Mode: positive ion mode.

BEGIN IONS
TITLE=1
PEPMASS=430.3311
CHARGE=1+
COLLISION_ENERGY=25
120.081 712 C8H10N+
166.086 999 C9H12NO2+
END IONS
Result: C27H44NO3+; most likely C27H43NO3 as [M+H]+. No structure assigned. Class: Carboxylic acids and derivatives. Estimated probability 0.98. Retention 3.6 min.

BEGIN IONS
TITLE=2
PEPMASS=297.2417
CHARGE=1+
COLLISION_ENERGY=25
81.070 231 C6H9+
93.070 86 C7H9+
95.086 269 C7H11+
109.101 262 C8H13+
121.101 199 C9H13+
123.117 114 C9H15+
135.116 232 C10H15+
138.077 103
141.127 161 C9H17O+
206.103 96
228.165 141
233.225 121
243.210 135
251.236 98
261.221 305 C18H29O+
279.231 999 C18H31O2+
297.246 115 C18H33O3+ precursor
END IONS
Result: Ion formula C18H33O3+; adduct and structure open. Estimated probability 1.00. Retention 3.9 min.

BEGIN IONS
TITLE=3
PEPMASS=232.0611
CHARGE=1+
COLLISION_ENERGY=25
144.993 87 C3H6NaO3S+
159.091 6
173.081 5
188.068 6
190.126 12
208.955 8
214.106 5
232.061 999 C7H15NNaO4S+ precursor
END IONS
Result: [M+Na]+ of C7H15NO4S: 3[N-Morpholino]propane sulfonic acid, O=S(=O)(O)CCCN1CCOCC1, or an isomer much like it. Estimated probability 0.94. Retention 3.4 min.
Candidates for C7H15NO4S [M+Na]+, with the chance of each: 3[N-Morpholino]propane sulfonic acid, O=S(=O)(O)CCCN1CCOCC1, p=48%; other, p=52%

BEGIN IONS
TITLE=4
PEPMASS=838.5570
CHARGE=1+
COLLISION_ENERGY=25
86.097 54 C5H12N+
184.073 999 C5H15NO4P+
655.489 138
779.479 71
838.552 73 C46H81NO10P+ precursor
END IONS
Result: Ion formula C46H81NO10P+; adduct and structure open. Estimated probability 0.97. Retention 4.3 min.

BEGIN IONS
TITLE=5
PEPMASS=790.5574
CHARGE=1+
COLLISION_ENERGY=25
184.073 999 C5H15NO4P+
790.555 65 C42H81NO10P+ precursor
END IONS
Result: C42H81NO10P+; most likely C42H80NO10P as [M+H]+. No structure assigned. Estimated probability 0.94. Retention 4.3 min.

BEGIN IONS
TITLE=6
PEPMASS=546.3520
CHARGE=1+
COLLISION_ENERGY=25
86.097 94 C5H12N+
104.107 747 C5H14NO+
146.981 108 C2H5NaO4P+
341.304 67
487.278 999
546.351 300 C26H54NNaO7P+ precursor
END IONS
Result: LPC 18:0, C26H54NO7P, [M+Na]+ (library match). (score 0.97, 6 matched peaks). Retention 4.3 min.

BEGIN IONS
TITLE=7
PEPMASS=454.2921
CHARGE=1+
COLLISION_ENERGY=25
155.010 48 C3H8O5P+
282.279 61 C18H36NO+
313.273 999
393.238 53
END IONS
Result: Level 3: LPE 16:0 | C21H44NO7P | [M+H]+. Retention 4.2 min.

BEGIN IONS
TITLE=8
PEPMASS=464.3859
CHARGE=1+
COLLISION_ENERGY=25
86.097 117 C5H12N+
116.092 15
116.100 10
122.885 9
125.000 127 C2H6O4P+
144.902 7
157.085 7
184.073 138 C5H15NO4P+
301.210 14
301.243 15
464.386 999 C25H55NO4P+ precursor
END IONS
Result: Ion formula C25H55NO4P+; adduct and structure open. Estimated probability 1.00. Retention 4.1 min.

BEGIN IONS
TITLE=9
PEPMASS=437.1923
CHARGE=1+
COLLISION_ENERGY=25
228.753 8
301.227 6
303.120 16 C15H20NaO5+
337.180 7
437.192 999 C24H30NaO6+ precursor
END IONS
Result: Ion formula C24H30NaO6+; adduct and structure open. Estimated probability 0.91. Retention 4.4 min.
Candidates for C24H30O6 [M+Na]+, with the chance of each: CCc1ccc(C2OC3COC(c4ccc(CC)cc4)OC3C(C(O)CO)O2)cc1, p=11%; Dimethyldibenzylidene sorbitol, Cc1ccc(C2OC3COC(c4ccc(C)c(C)c4)OC3C(C(O)CO)O2)cc1C, p=8%; other, p=81%

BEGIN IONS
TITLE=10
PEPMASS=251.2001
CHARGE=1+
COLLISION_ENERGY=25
81.070 215 C6H9+
93.070 250 C7H9+
95.086 247 C7H11+
97.065 209 C6H9O+
98.984 178
107.086 225 C8H11+
109.102 209 C8H13+
121.101 270 C9H13+
133.101 223 C10H13+
135.080 201 C9H11O+
147.117 179 C11H15+
149.132 178 C11H17+
159.117 158
191.178 155
215.179 376 C16H23+
228.210 219
233.189 309
251.201 999 C16H27O2+ precursor
END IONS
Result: Ion formula C16H27O2+; adduct and structure open. Estimated probability 1.00. Retention 3.8 min.

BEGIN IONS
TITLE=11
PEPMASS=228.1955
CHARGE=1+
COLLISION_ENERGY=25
81.070 321 C6H9+
83.086 408 C6H11+
93.070 111 C7H9+
95.086 850 C7H11+
97.102 318 C7H13+
109.101 695 C8H13+
111.081 142 C7H11O+
119.086 172 C9H11+
123.117 93 C9H15+
133.101 221 C10H13+
137.096 105
147.117 139 C11H15+
149.132 95 C11H17+
151.148 179 C11H19+
175.148 999 C13H19+
193.159 461 C13H21O+
211.169 160 C13H23O2+
228.196 193 C13H26NO2+ precursor
END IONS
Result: Ion formula C13H26NO2+; adduct and structure open. Class: Fatty Acyls. Estimated probability 1.00. Retention 3.4 min.

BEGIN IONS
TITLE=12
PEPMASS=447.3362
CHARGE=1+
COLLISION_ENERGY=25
81.071 43 C6H9+
95.086 53 C7H11+
183.092 154 C12H11N2+
184.100 44
185.107 999 C12H13N2+
281.166 41 C18H21N2O+
447.339 695 C30H43N2O+ precursor
END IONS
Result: C30H43N2O+; most likely C30H42N2O as [M+H]+. No structure assigned. Class: Benzene and substituted derivatives. Estimated probability 0.93. Retention 3.6 min.

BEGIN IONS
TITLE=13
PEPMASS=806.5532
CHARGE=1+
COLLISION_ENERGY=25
86.097 49 C5H12N+
184.073 999 C5H15NO4P+
806.565 45 C42H81NO11P+ precursor
END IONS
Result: Ion formula C42H81NO11P+; adduct and structure open. Estimated probability 0.96. Retention 4.1 min.

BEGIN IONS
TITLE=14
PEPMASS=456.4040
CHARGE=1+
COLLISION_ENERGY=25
85.029 499 C4H5O2+
397.330 106
456.403 999 C27H54NO4+ precursor
END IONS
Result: Lipid: CAR 20:0 (C27H53NO4, [M+H]+). Retention 3.8 min.

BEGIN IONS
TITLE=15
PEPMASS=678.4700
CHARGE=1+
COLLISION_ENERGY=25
184.073 999 C5H15NO4P+
678.471 108 C35H69NO9P+ precursor
END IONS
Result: Ion formula C35H69NO9P+; adduct and structure open. Class: Glycerophospholipids. Estimated probability 0.98. Retention 3.6 min.

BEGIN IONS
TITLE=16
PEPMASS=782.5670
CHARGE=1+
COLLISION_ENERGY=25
86.097 90 C5H12N+
146.981 196 C2H5NaO4P+
184.073 999
577.519 65
599.505 173 C39H67O4+
723.501 125
782.557 285
END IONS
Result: Ion formula C42H82NNaO8P+; adduct and structure open. Estimated probability 0.97. Retention 3.4 min.

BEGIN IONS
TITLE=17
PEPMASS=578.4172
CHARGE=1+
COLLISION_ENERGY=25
86.097 57 C5H12N+
104.107 763 C5H14NO+
184.073 999 C5H15NO4P+
560.405 145
578.420 480 C30H61NO7P+ precursor
END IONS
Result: [M+H]+ of LPC 22:1, C30H60NO7P (rule-based lipid annotation). Retention 4.0 min.

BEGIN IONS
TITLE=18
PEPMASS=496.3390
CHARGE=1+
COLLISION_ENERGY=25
86.097 46 C5H12N+
104.107 709 C5H14NO+
184.073 999 C5H15NO4P+
355.320 140 C22H43O3+
478.329 145 C24H49NO6P+
496.339 484 C24H51NO7P+ precursor
END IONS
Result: Ion formula C24H51NO7P+; adduct and structure open. Class: Glycerophospholipids. Estimated probability 0.99. Retention 3.3 min.

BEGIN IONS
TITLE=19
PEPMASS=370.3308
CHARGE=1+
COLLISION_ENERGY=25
86.097 952 C5H12N+
95.085 44 C7H11+
102.128 42 C6H16N+
132.102 999 C6H14NO2+
311.293 79
END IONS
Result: C22H44NO3+; most likely C22H43NO3 as [M+H]+. No structure assigned. Estimated probability 0.98. Retention 3.7 min.
Candidates for C22H43NO3 [M+H]+, with the chance of each: Leu-C16:0, CCCCCCCCCCCCCCCC(=O)NC(CC(C)C)C(=O)O, p=30%; N-Palmitoyl isoleucine, CCCCCCCCCCCCCCCC(=O)NC(C(=O)O)C(C)CC, p=9%; other, p=61%

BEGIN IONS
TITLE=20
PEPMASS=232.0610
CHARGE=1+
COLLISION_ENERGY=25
144.993 87 C3H6NaO3S+
186.112 7
208.955 16
226.965 8
232.061 999 C7H15NNaO4S+ precursor
END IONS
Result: C7H15NO4S, seen as [M+Na]+; assigned to 3[N-Morpholino]propane sulfonic acid, O=S(=O)(O)CCCN1CCOCC1. Estimated probability 0.93. Retention 4.3 min.
Candidates for C7H15NO4S [M+Na]+, with the chance of each: 3[N-Morpholino]propane sulfonic acid, O=S(=O)(O)CCCN1CCOCC1, p=93%; other, p=7%

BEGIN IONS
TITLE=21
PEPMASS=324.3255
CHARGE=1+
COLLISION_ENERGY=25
81.079 18
83.086 18 C6H11+
86.060 36 C4H8NO+
87.044 16
110.942 16
142.122 25 C8H16NO+
156.138 19 C9H18NO+
170.153 18
324.325 999 C21H42NO+ precursor
END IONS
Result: Ion formula C21H42NO+; adduct and structure open. Estimated probability 0.90. Retention 3.9 min.
Candidates for C21H41NO [M+H]+, with the chance of each: N-propyloctadec-9-enamide, CCCCCCCCC=CCCCCCCCC(=O)NCCC, p=16%; other, p=84%

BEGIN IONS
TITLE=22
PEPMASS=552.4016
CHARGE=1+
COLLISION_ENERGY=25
86.097 57 C5H12N+
104.107 739 C5H14NO+
184.073 999 C5H15NO4P+
534.391 161
552.401 475 C28H59NO7P+ precursor
END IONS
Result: LPC 20:0, C28H58NO7P, [M+H]+; lysophosphatidylcholine by its class-specific fragments. Retention 3.9 min.

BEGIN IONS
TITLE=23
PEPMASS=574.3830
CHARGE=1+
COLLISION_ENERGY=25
86.097 99 C5H12N+
104.107 713 C5H14NO+
146.981 86 C2H5NaO4P+
369.335 69
515.310 999 C25H49NaO7P+
574.384 313 C28H58NNaO7P+ precursor
END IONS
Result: C28H58NNaO7P+; most likely C28H58NO7P as [M+Na]+. No structure assigned. Estimated probability 0.98. Retention 4.1 min.

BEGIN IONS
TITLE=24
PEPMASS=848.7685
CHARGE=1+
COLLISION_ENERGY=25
81.070 101 C6H9+
83.086 40 C6H11+
86.097 74 C5H12N+
95.086 125 C7H11+
100.112 104 C6H14N+
109.101 74 C8H13+
123.117 47 C9H15+
184.073 532 C9H12O4+•
185.076 42
198.089 41
239.236 70
549.487 238 C35H65O4+
551.502 344 C35H67O4+
575.502 999 C37H67O4+
577.516 204
603.531 43
665.451 116
789.433 80
END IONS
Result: Precursor ion composition C53H102NO6+; no structure assigned. Retention 3.7 min.

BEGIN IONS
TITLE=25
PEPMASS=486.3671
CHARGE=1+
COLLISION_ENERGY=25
86.097 122 C5H12N+
146.982 54 C2H5NaO4P+
427.294 999 C22H45NaO4P+
486.367 472 C25H54NNaO4P+ precursor
END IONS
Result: Ion formula C25H54NNaO4P+; adduct and structure open. Another ion of the same compound would help confirm this. Estimated probability 0.98. Retention 4.1 min.

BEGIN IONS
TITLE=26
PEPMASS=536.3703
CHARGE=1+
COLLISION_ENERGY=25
104.107 147 C5H14NO+
155.010 63 C3H8O5P+
184.073 87 C5H15NO4P+
299.061 165
301.214 45
321.315 58 C22H41O+
364.356 98
395.351 999 C25H47O3+
415.035 49
477.221 45
536.370 80 C27H55NO7P+ precursor
END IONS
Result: Ion formula C27H55NO7P+; adduct and structure open. Estimated probability 1.00. Retention 4.3 min.

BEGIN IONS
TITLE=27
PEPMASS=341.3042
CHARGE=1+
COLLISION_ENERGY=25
81.070 49 C6H9+
83.086 37 C6H11+
85.102 80 C6H13+
95.086 68 C7H11+
97.101 48 C7H13+
109.101 46 C8H13+
111.117 25 C8H15+
116.905 8
123.116 21 C9H15+
137.132 13 C10H17+
191.001 11
267.267 12
285.279 26 C18H37O2+
295.890 10
299.259 13 C18H35O3+
341.304 999 C21H41O3+ precursor
END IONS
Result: Ion formula C21H41O3+; adduct and structure open. May be an in-source fragment. Estimated probability 1.00. Retention 4.4 min.

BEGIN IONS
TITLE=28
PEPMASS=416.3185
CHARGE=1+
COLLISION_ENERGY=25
104.053 441 C4H10NS+
119.086 209 C9H11+
120.089 119
133.032 193 C5H9O2S+
150.058 999 C5H12NO2S+
314.209 45
368.315 183
END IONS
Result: [M+H]+ of C23H45NO3S; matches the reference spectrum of CCCCCCCCCCCCCCCCCC(=O)NC(CCSC)C(=O)O. Branching and double-bond position are not determined by this spectrum. Retention 4.2 min.

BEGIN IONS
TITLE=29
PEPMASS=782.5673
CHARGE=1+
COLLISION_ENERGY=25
86.097 77 C5H12N+
146.981 166 C2H5NaO4P+
184.073 999
577.516 66 C35H70NaO4+
599.501 146 C37H68NaO4+
723.495 107 C39H73NaO8P+
782.572 212 C42H82NNaO8P+ precursor
END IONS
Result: Ion formula C42H82NNaO8P+; adduct and structure open. Estimated probability 0.97. Retention 4.2 min.

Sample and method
Mass spectrometer: Thermo Q Exactive Plus Orbitrap
Study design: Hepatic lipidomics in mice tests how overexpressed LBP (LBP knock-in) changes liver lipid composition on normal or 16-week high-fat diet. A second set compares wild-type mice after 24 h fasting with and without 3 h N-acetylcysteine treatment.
Run type: pooled QC
Method: positive mode, reversed phase C18
Sample metadata: chromatography: Reversed phase; ACQUITY UPLC CSH C18 (100 x 2.1mm,1.7um); material: Liver
Project: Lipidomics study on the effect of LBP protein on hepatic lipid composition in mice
